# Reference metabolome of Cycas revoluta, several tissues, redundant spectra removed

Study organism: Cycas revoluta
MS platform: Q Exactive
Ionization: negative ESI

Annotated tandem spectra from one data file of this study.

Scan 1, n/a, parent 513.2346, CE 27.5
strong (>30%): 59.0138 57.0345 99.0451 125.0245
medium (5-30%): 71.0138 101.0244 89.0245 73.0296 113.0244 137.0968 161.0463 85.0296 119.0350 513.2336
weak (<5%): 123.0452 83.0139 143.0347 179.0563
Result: C25H37O11-; most likely C25H38O11 as [M-H]-. No structure assigned.
Candidates for C25H38O11 [M-H]-, with the chance of each: CC1=CC(=O)CC(C)(C)C1C=CC(C)OC1OC(COC(=O)CC(C)(O)CC(=O)O)C(O)C(O)C1O (in silico) 6%; CC1=CC(=O)CC(C)(C)C1C=CC(C)OC1OC(CO)C(O)C(OC(=O)CC(C)(O)CC(=O)O)C1O (in silico) 5%; something else 89%
Annotated peaks: m/z 57.0345 C3H5O-; m/z 59.0138 C2H3O2-; m/z 71.0138 C3H3O2-; m/z 73.0296 C3H5O2-; m/z 83.0139 C4H3O2-; m/z 85.0296 C4H5O2-; m/z 89.0245 C3H5O3-; m/z 99.0451 C5H7O2-; m/z 101.0244 C4H5O3-; m/z 113.0244 C5H5O3-; m/z 119.0350 C4H7O4-; m/z 123.0452 C7H7O2-; m/z 125.0245 C6H5O3-; m/z 137.0968 C9H13O-; m/z 143.0347 C6H7O4-; m/z 161.0463 C6H9O5-; m/z 179.0563 C6H11O6-; m/z 513.2336 C25H37O11- (precursor)

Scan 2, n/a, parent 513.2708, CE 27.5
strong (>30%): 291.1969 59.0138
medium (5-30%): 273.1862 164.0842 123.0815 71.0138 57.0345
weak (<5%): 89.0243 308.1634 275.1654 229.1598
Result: The ion is C26H41O10-.
Annotated peaks: m/z 57.0345 C3H5O-; m/z 59.0138 C2H3O2-; m/z 71.0138 C3H3O2-; m/z 89.0243 C3H5O3-; m/z 123.0815 C8H11O-; m/z 273.1862 C18H25O2-; m/z 291.1969 C18H27O3-

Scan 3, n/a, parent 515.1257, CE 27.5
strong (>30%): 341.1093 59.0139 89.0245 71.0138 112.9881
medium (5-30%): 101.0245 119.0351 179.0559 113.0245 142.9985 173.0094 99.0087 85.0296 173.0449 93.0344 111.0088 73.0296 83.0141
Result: The ion is C18H27O17-.
Annotated peaks: m/z 59.0139 C2H3O2-; m/z 71.0138 C3H3O2-; m/z 73.0296 C3H5O2-; m/z 83.0141 C4H3O2-; m/z 85.0296 C4H5O2-; m/z 89.0245 C3H5O3-; m/z 93.0344 C6H5O-; m/z 99.0087 C4H3O3-; m/z 101.0245 C4H5O3-; m/z 111.0088 C5H3O3-; m/z 112.9881 C4HO4-; m/z 113.0245 C5H5O3-; m/z 119.0351 C4H7O4-; m/z 142.9985 C5H3O5-; m/z 173.0094 C6H5O6-; m/z 173.0449 C7H9O5-; m/z 179.0559 C6H11O6-; m/z 341.1093 C12H21O11- (loss of C6H6O6)

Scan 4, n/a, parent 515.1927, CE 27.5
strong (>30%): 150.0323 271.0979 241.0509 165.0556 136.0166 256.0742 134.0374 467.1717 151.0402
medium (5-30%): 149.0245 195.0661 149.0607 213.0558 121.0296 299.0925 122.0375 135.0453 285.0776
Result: C27H31O10-; most likely C27H32O10 as [M-H]-. No structure assigned.
Candidates for C27H32O10 [M-H]-, with the chance of each: COc1cc(C(O)C(CO)Oc2ccc(C(O)C(CO)c3ccc(O)c(OC)c3)cc2OC)ccc1O 43%; COc1cc(C(O)C(CO)Oc2ccc(C(O)C(CO)Oc3ccccc3OC)cc2OC)ccc1O 4%; something else 53%
Annotated peaks: m/z 121.0296 C7H5O2-; m/z 122.0375 C7H6O2-•; m/z 134.0374 C8H6O2-•; m/z 135.0453 C8H7O2-; m/z 136.0166 C7H4O3-•; m/z 149.0245 C8H5O3-; m/z 149.0607 C9H9O2-; m/z 150.0323 C8H6O3-•; m/z 151.0402 C8H7O3-; m/z 165.0556 C9H9O3-; m/z 195.0661 C10H11O4-; m/z 213.0558 C13H9O3-; m/z 241.0509 C14H9O4-; m/z 256.0742 C15H12O4-•; m/z 271.0979 C16H15O4-; m/z 285.0776 C16H13O5-; m/z 299.0925 C17H15O5-; m/z 467.1717 C26H27O8- (loss of CH4O2)

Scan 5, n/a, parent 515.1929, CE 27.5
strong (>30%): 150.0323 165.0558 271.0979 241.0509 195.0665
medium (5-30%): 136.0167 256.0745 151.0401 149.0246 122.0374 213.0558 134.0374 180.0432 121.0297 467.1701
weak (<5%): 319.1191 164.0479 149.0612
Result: C27H31O10-; most likely C27H32O10 as [M-H]-. No structure assigned.
Candidates for C27H32O10 [M-H]-, with the chance of each: COc1cc(C(O)C(CO)Oc2ccc(C(O)C(CO)c3ccc(O)c(OC)c3)cc2OC)ccc1O 43%; COc1cc(C(O)C(CO)Oc2ccc(C(O)C(CO)Oc3ccccc3OC)cc2OC)ccc1O 4%; something else 53%
Annotated peaks: m/z 121.0297 C7H5O2-; m/z 122.0374 C7H6O2-•; m/z 134.0374 C8H6O2-•; m/z 136.0167 C7H4O3-•; m/z 149.0246 C8H5O3-; m/z 150.0323 C8H6O3-•; m/z 151.0401 C8H7O3-; m/z 165.0558 C9H9O3-; m/z 195.0665 C10H11O4-; m/z 213.0558 C13H9O3-; m/z 241.0509 C14H9O4-; m/z 256.0745 C15H12O4-•; m/z 271.0979 C16H15O4-; m/z 319.1191 C17H19O6- (loss of C10H12O4); m/z 467.1701 C26H27O8- (loss of CH4O2)

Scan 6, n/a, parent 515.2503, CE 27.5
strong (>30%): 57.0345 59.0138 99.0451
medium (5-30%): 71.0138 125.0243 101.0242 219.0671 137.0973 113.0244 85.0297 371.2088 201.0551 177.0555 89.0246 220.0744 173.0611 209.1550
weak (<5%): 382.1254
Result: The ion is C25H39O11-.
Annotated peaks: m/z 57.0345 C3H5O-; m/z 59.0138 C2H3O2-; m/z 71.0138 C3H3O2-; m/z 85.0297 C4H5O2-; m/z 89.0246 C3H5O3-; m/z 99.0451 C5H7O2-; m/z 101.0242 C4H5O3-; m/z 113.0244 C5H5O3-; m/z 125.0243 C6H5O3-; m/z 137.0973 C9H13O-; m/z 173.0611 C11H9O2-; m/z 177.0555 C10H9O3-; m/z 201.0551 C12H9O3-; m/z 209.1550 C13H21O2-; m/z 219.0671 C12H11O4-; m/z 371.2088 C19H31O7- (loss of C6H8O4)

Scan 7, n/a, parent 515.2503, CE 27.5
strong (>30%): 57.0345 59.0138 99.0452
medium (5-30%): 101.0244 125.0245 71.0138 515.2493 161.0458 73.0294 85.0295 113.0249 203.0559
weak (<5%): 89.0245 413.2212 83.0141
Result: C25H39O11-; most likely C25H40O11 as [M-H]-. No structure assigned. Class: Saccharolipids.
Annotated peaks: m/z 57.0345 C3H5O-; m/z 59.0138 C2H3O2-; m/z 71.0138 C3H3O2-; m/z 73.0294 C3H5O2-; m/z 83.0141 C4H3O2-; m/z 85.0295 C4H5O2-; m/z 89.0245 C3H5O3-; m/z 99.0452 C5H7O2-; m/z 101.0244 C4H5O3-; m/z 113.0249 C5H5O3-; m/z 125.0245 C6H5O3-; m/z 161.0458 C6H9O5-; m/z 203.0559 C8H11O6-; m/z 515.2493 C25H39O11- (precursor)

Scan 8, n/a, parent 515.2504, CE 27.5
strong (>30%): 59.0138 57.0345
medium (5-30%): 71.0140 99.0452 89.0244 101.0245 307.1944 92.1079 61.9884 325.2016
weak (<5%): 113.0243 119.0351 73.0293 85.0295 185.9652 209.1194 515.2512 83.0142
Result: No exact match. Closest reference: Salvionoside B, CC1=CC(=O)CC(C)(C)C1C=CC(C)OC1OC(CO)C(O)C(O)C1OC1OCC(O)(CO)C1O ([M-H]- 501.2341), shifted by +14.0157 (+CH2). Ion C25H39O11-, neutral C25H40O11. The scaffold is a hypothesis.
Annotated peaks: m/z 57.0345 C3H5O-; m/z 59.0138 C2H3O2-; m/z 71.0140 C3H3O2-; m/z 73.0293 C3H5O2-; m/z 83.0142 C4H3O2-; m/z 85.0295 C4H5O2-; m/z 89.0244 C3H5O3-; m/z 99.0452 C5H7O2-; m/z 101.0245 C4H5O3-; m/z 113.0243 C5H5O3-; m/z 515.2512 C25H39O11- (precursor)

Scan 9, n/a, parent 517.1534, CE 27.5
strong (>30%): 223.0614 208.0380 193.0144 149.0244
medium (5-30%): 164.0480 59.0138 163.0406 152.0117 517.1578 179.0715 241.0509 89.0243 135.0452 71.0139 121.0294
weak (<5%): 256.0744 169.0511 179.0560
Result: C22H29O14-; most likely C22H30O14 as [M-H]-. No structure assigned. Class: Organooxygen compounds.
Candidates for C22H30O14 [M-H]-, with the chance of each: COc1cc(C=CC(=O)O)cc(OC)c1OC1OC(CO)C(O)C(O)C1OC1OCC(O)(CO)C1O (in silico) 20%; something else 80%
Annotated peaks: m/z 59.0138 C2H3O2-; m/z 71.0139 C3H3O2-; m/z 89.0243 C3H5O3-; m/z 121.0294 C7H5O2-; m/z 135.0452 C8H7O2-; m/z 149.0244 C8H5O3-; m/z 163.0406 C9H7O3-; m/z 164.0480 C9H8O3-•; m/z 169.0511 C8H9O4-; m/z 179.0715 C10H11O3-; m/z 193.0144 C9H5O5-; m/z 208.0380 C10H8O5-•; m/z 223.0614 C11H11O5-; m/z 241.0509 C14H9O4-; m/z 517.1578 C22H29O14- (precursor)

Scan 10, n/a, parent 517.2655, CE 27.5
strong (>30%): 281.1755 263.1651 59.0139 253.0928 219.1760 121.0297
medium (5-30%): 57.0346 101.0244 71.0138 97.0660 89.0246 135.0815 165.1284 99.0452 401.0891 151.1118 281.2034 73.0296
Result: The ion is C25H41O11-.
Annotated peaks: m/z 57.0346 C3H5O-; m/z 59.0139 C2H3O2-; m/z 71.0138 C3H3O2-; m/z 73.0296 C3H5O2-; m/z 89.0246 C3H5O3-; m/z 97.0660 C6H9O-; m/z 99.0452 C5H7O2-; m/z 101.0244 C4H5O3-; m/z 121.0297 C7H5O2-; m/z 135.0815 C9H11O-; m/z 165.1284 C11H17O-; m/z 219.1760 C15H23O-; m/z 253.0928 C9H17O8-; m/z 263.1651 C16H23O3-; m/z 281.1755 C16H25O4-

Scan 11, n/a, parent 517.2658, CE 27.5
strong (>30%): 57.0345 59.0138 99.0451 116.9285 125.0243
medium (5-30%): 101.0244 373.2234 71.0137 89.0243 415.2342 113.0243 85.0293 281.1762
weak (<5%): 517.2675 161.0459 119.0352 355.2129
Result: The ion is C25H41O11-.
Annotated peaks: m/z 57.0345 C3H5O-; m/z 59.0138 C2H3O2-; m/z 71.0137 C3H3O2-; m/z 85.0293 C4H5O2-; m/z 89.0243 C3H5O3-; m/z 99.0451 C5H7O2-; m/z 101.0244 C4H5O3-; m/z 113.0243 C5H5O3-; m/z 125.0243 C6H5O3-; m/z 161.0459 C6H9O5-; m/z 281.1762 C16H25O4-; m/z 373.2234 C19H33O7- (loss of C6H8O4); m/z 415.2342 C21H35O8- (loss of C4H6O3); m/z 517.2675 C25H41O11- (precursor)

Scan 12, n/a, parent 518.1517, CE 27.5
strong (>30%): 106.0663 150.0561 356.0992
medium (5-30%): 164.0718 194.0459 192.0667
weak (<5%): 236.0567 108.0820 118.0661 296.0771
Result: The ion is C21H28NO14-.
Annotated peaks: m/z 106.0663 C7H8N-; m/z 150.0561 C8H8NO2-; m/z 164.0718 C9H10NO2-; m/z 192.0667 C10H10NO3-; m/z 194.0459 C9H8NO4-; m/z 236.0567 C11H10NO5-; m/z 356.0992 C15H18NO9- (loss of C6H10O5)

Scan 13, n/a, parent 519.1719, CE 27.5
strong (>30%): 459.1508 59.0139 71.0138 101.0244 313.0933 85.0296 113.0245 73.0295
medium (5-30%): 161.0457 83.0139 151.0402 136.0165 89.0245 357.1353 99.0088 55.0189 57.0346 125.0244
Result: The ion is C22H31O14-.
Annotated peaks: m/z 55.0189 C3H3O-; m/z 57.0346 C3H5O-; m/z 59.0139 C2H3O2-; m/z 71.0138 C3H3O2-; m/z 73.0295 C3H5O2-; m/z 83.0139 C4H3O2-; m/z 85.0296 C4H5O2-; m/z 89.0245 C3H5O3-; m/z 99.0088 C4H3O3-; m/z 101.0244 C4H5O3-; m/z 113.0245 C5H5O3-; m/z 125.0244 C6H5O3-; m/z 136.0165 C7H4O3-•; m/z 151.0402 C8H7O3-; m/z 161.0457 C6H9O5-; m/z 313.0933 C14H17O8-; m/z 357.1353 C20H21O6- (loss of C2H10O8); m/z 459.1508 C20H27O12- (loss of C2H4O2)

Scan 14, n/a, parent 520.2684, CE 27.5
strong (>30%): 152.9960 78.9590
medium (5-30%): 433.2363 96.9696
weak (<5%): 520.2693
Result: C24H43NO9P-; most likely C24H44NO9P as [M-H]-. No structure assigned.
Annotated peaks: m/z 78.9590 O3P-; m/z 96.9696 H2O4P-; m/z 152.9960 C3H6O5P-; m/z 433.2363 C21H38O7P- (loss of C3H5NO2); m/z 520.2693 C24H43NO9P- (precursor)

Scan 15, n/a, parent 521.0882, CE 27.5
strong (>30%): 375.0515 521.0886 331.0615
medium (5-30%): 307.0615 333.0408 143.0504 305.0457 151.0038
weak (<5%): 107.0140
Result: C30H17O9-; most likely C30H18O9 as [M-H]-. No structure assigned.
Candidates for C30H18O9 [M-H]-, with the chance of each: O=c1cc(-c2ccc(O)c(-c3c(O)cc(O)c4c(=O)cc(-c5ccccc5)oc34)c2)oc2cc(O)cc(O)c12 (in silico) 18%; O=c1cc(-c2ccc(O)c(-c3c(O)cc4oc(-c5ccccc5)cc(=O)c4c3O)c2)oc2cc(O)cc(O)c12 (in silico) 4%; O=c1cc(-c2cccc(-c3c(O)cc(O)c4c(=O)cc(-c5ccc(O)cc5)oc34)c2)oc2cc(O)cc(O)c12 3%; something else 75%
Annotated peaks: m/z 143.0504 C10H7O-; m/z 307.0615 C18H11O5-; m/z 331.0615 C20H11O5- (loss of C10H6O4); m/z 375.0515 C21H11O7- (loss of C9H6O2); m/z 521.0886 C30H17O9- (precursor)

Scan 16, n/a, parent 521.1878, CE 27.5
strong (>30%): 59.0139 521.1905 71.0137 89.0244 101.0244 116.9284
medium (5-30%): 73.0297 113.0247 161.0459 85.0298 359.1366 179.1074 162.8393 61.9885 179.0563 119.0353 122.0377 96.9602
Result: The ion is C22H33O14-.
Annotated peaks: m/z 59.0139 C2H3O2-; m/z 71.0137 C3H3O2-; m/z 73.0297 C3H5O2-; m/z 85.0298 C4H5O2-; m/z 89.0244 C3H5O3-; m/z 101.0244 C4H5O3-; m/z 113.0247 C5H5O3-; m/z 119.0353 C4H7O4-; m/z 161.0459 C6H9O5-; m/z 179.0563 C6H11O6-; m/z 179.1074 C11H15O2-; m/z 521.1905 C22H33O14- (precursor)

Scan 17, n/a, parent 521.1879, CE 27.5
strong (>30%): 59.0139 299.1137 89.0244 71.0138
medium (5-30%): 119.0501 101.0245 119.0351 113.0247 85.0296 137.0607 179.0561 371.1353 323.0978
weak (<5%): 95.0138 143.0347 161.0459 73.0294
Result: C22H33O14-; most likely C20H30O12 as [M+CH3COO]-. No structure assigned.
Annotated peaks: m/z 59.0139 C2H3O2-; m/z 71.0138 C3H3O2-; m/z 85.0296 C4H5O2-; m/z 89.0244 C3H5O3-; m/z 95.0138 C5H3O2-; m/z 101.0245 C4H5O3-; m/z 113.0247 C5H5O3-; m/z 119.0351 C4H7O4-; m/z 119.0501 C8H7O-; m/z 137.0607 C8H9O2-; m/z 143.0347 C6H7O4-; m/z 179.0561 C6H11O6-; m/z 299.1137 C14H19O7-; m/z 323.0978 C12H19O10- (loss of C10H14O4); m/z 371.1353 C17H23O9- (loss of C5H10O5)

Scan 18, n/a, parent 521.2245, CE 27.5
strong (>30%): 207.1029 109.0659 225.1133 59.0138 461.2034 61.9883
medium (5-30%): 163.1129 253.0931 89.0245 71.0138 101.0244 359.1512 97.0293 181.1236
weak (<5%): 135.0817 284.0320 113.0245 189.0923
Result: The ion is C23H37O13-.
Annotated peaks: m/z 59.0138 C2H3O2-; m/z 71.0138 C3H3O2-; m/z 89.0245 C3H5O3-; m/z 97.0293 C5H5O2-; m/z 101.0244 C4H5O3-; m/z 109.0659 C7H9O-; m/z 113.0245 C5H5O3-; m/z 135.0817 C9H11O-; m/z 163.1129 C11H15O-; m/z 181.1236 C11H17O2-; m/z 207.1029 C12H15O3-; m/z 225.1133 C12H17O4-; m/z 253.0931 C9H17O8-; m/z 359.1512 C20H23O6- (loss of C3H14O7); m/z 461.2034 C21H33O11- (loss of C2H4O2)

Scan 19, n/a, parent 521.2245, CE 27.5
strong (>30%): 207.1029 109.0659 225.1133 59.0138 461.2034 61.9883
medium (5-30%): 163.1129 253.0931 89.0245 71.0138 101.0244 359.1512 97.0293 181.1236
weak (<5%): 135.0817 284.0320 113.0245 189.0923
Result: The ion is C23H37O13-.
Annotated peaks: m/z 59.0138 C2H3O2-; m/z 71.0138 C3H3O2-; m/z 89.0245 C3H5O3-; m/z 97.0293 C5H5O2-; m/z 101.0244 C4H5O3-; m/z 109.0659 C7H9O-; m/z 113.0245 C5H5O3-; m/z 135.0817 C9H11O-; m/z 163.1129 C11H15O-; m/z 181.1236 C11H17O2-; m/z 207.1029 C12H15O3-; m/z 225.1133 C12H17O4-; m/z 253.0931 C9H17O8-; m/z 359.1512 C20H23O6- (loss of C3H14O7); m/z 461.2034 C21H33O11- (loss of C2H4O2)

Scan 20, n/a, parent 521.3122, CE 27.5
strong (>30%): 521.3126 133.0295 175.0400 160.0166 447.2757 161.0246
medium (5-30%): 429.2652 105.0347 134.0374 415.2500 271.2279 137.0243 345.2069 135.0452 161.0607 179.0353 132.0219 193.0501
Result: The ion is C29H45O8-. Class: Cinnamic acids and derivatives.
Annotated peaks: m/z 105.0347 C7H5O-; m/z 133.0295 C8H5O2-; m/z 134.0374 C8H6O2-•; m/z 135.0452 C8H7O2-; m/z 137.0243 C7H5O3-; m/z 161.0246 C9H5O3-; m/z 161.0607 C10H9O2-; m/z 175.0400 C10H7O3-; m/z 179.0353 C9H7O4-; m/z 193.0501 C10H9O4-; m/z 271.2279 C16H31O3-; m/z 345.2069 C21H29O4- (loss of C8H16O4); m/z 415.2500 C25H35O5- (loss of C4H10O3); m/z 429.2652 C26H37O5- (loss of C3H8O3); m/z 447.2757 C26H39O6- (loss of C3H6O2); m/z 521.3126 C29H45O8- (precursor)

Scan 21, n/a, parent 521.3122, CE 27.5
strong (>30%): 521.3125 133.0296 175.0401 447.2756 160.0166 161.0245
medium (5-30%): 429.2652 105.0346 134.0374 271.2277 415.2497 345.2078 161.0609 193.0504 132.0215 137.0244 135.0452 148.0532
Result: The ion is C29H45O8-.
Annotated peaks: m/z 105.0346 C7H5O-; m/z 133.0296 C8H5O2-; m/z 134.0374 C8H6O2-•; m/z 135.0452 C8H7O2-; m/z 137.0244 C7H5O3-; m/z 161.0245 C9H5O3-; m/z 161.0609 C10H9O2-; m/z 175.0401 C10H7O3-; m/z 193.0504 C10H9O4-; m/z 271.2277 C16H31O3-; m/z 345.2078 C21H29O4- (loss of C8H16O4); m/z 415.2497 C25H35O5- (loss of C4H10O3); m/z 429.2652 C26H37O5- (loss of C3H8O3); m/z 447.2756 C26H39O6- (loss of C3H6O2); m/z 521.3125 C29H45O8- (precursor)

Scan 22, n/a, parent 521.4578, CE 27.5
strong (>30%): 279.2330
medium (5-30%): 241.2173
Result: The ion is C33H61O4-.
Annotated peaks: m/z 241.2173 C15H29O2-; m/z 279.2330 C18H31O2-

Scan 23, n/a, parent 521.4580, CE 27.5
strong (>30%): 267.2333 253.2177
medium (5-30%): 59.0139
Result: The ion is C33H61O4-.
Annotated peaks: m/z 59.0139 C2H3O2-; m/z 253.2177 C16H29O2-; m/z 267.2333 C17H31O2-

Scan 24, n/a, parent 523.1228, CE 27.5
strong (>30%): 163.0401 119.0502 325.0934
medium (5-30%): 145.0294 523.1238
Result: C21H28ClO13-; most likely C21H28O13 as [M+Cl]-. No structure assigned.
Annotated peaks: m/z 119.0502 C8H7O-; m/z 145.0294 C9H5O2-; m/z 163.0401 C9H7O3-; m/z 325.0934 C15H17O8- (loss of C6H11ClO5); m/z 523.1238 C21H28ClO13- (precursor)

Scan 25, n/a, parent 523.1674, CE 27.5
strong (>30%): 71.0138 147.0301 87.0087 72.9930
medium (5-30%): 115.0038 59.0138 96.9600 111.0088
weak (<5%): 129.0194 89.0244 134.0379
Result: Precursor ion composition C21H31O15-; no structure assigned.
Annotated peaks: m/z 59.0138 C2H3O2-; m/z 71.0138 C3H3O2-; m/z 72.9930 C2HO3-; m/z 87.0087 C3H3O3-; m/z 89.0244 C3H5O3-; m/z 111.0088 C5H3O3-; m/z 115.0038 C4H3O4-; m/z 129.0194 C5H5O4-; m/z 147.0301 C5H7O5-

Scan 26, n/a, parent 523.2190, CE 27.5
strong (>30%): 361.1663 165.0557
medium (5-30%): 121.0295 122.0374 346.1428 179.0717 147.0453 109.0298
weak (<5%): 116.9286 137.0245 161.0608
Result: C26H35O11-; most likely C26H36O11 as [M-H]-. No structure assigned. Class: Lignan glycosides.
Candidates for C26H36O11 [M-H]-, with the chance of each: COc1cc(CC(CO)C(CO)Cc2ccc(OC3OC(CO)C(O)C(O)C3O)c(OC)c2)ccc1O 24%; Secoisolariciresinol monoglucoside, COc1cc(CC(CO)C(COC2OC(CO)C(O)C(O)C2O)Cc2ccc(O)c(OC)c2)ccc1O 5%; something else 71%
Annotated peaks: m/z 109.0298 C6H5O2-; m/z 121.0295 C7H5O2-; m/z 122.0374 C7H6O2-•; m/z 147.0453 C9H7O2-; m/z 165.0557 C9H9O3-; m/z 179.0717 C10H11O3-; m/z 346.1428 C19H22O6-•; m/z 361.1663 C20H25O6- (loss of C6H10O5)

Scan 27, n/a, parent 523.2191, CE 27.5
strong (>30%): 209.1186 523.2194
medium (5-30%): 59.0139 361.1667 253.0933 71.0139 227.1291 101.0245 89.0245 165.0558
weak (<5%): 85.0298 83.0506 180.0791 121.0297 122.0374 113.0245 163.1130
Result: C26H35O11-; most likely C26H36O11 as [M-H]-. No structure assigned.
Candidates for C26H36O11 [M-H]-, with the chance of each: Secoisolariciresinol monoglucoside, COc1cc(CC(CO)C(COC2OC(CO)C(O)C(O)C2O)Cc2ccc(O)c(OC)c2)ccc1O 19%; something else 81%
Annotated peaks: m/z 59.0139 C2H3O2-; m/z 71.0139 C3H3O2-; m/z 83.0506 C5H7O-; m/z 85.0298 C4H5O2-; m/z 89.0245 C3H5O3-; m/z 101.0245 C4H5O3-; m/z 165.0558 C9H9O3-; m/z 209.1186 C12H17O3-; m/z 227.1291 C12H19O4-; m/z 253.0933 C9H17O8-; m/z 361.1667 C20H25O6- (loss of C6H10O5); m/z 523.2194 C26H35O11- (precursor)

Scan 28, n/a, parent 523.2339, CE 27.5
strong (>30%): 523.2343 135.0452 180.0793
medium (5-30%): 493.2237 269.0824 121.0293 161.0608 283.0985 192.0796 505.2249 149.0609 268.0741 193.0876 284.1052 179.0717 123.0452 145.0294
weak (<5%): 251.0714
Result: C30H35O8-; most likely C30H36O8 as [M-H]-. No structure assigned.
Candidates for C30H36O8 [M-H]-, with the chance of each: COc1cc(CC(CO)C(CO)Cc2cc(OC)c3c(c2)C(C)C(c2ccc(O)c(OC)c2)O3)ccc1O (in silico) 19%; COc1cc(CC(C)C(CO)Cc2cc(OC)c3c(c2)C(CO)C(c2ccc(O)c(OC)c2)O3)ccc1O (in silico) 3%; something else 78%
Annotated peaks: m/z 121.0293 C7H5O2-; m/z 123.0452 C7H7O2-; m/z 135.0452 C8H7O2-; m/z 145.0294 C9H5O2-; m/z 149.0609 C9H9O2-; m/z 161.0608 C10H9O2-; m/z 179.0717 C10H11O3-; m/z 180.0793 C10H12O3-•; m/z 192.0796 C11H12O3-•; m/z 193.0876 C11H13O3-; m/z 251.0714 C16H11O3-; m/z 268.0741 C16H12O4-•; m/z 269.0824 C16H13O4-; m/z 283.0985 C17H15O4-; m/z 284.1052 C17H16O4-•; m/z 493.2237 C29H33O7- (loss of CH2O); m/z 505.2249 C30H33O7- (loss of H2O); m/z 523.2343 C30H35O8- (precursor)

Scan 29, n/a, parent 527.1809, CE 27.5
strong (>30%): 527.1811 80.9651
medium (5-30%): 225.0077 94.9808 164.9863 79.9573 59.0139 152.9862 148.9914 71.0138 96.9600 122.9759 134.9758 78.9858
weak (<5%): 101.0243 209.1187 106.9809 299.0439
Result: C21H35O13S-; most likely C21H36O13S as [M-H]-. No structure assigned.
Annotated peaks: m/z 59.0139 C2H3O2-; m/z 71.0138 C3H3O2-; m/z 78.9858 CH3O2S-; m/z 80.9651 HO3S-; m/z 94.9808 CH3O3S-; m/z 96.9600 HO4S-; m/z 101.0243 C4H5O3-; m/z 106.9809 C2H3O3S-; m/z 122.9759 C2H3O4S-; m/z 134.9758 C3H3O4S-; m/z 148.9914 C4H5O4S-; m/z 152.9862 C3H5O5S-; m/z 164.9863 C4H5O5S-; m/z 209.1187 C12H17O3-; m/z 225.0077 C6H9O7S-; m/z 299.0439 C9H15O9S-; m/z 527.1811 C21H35O13S- (precursor)
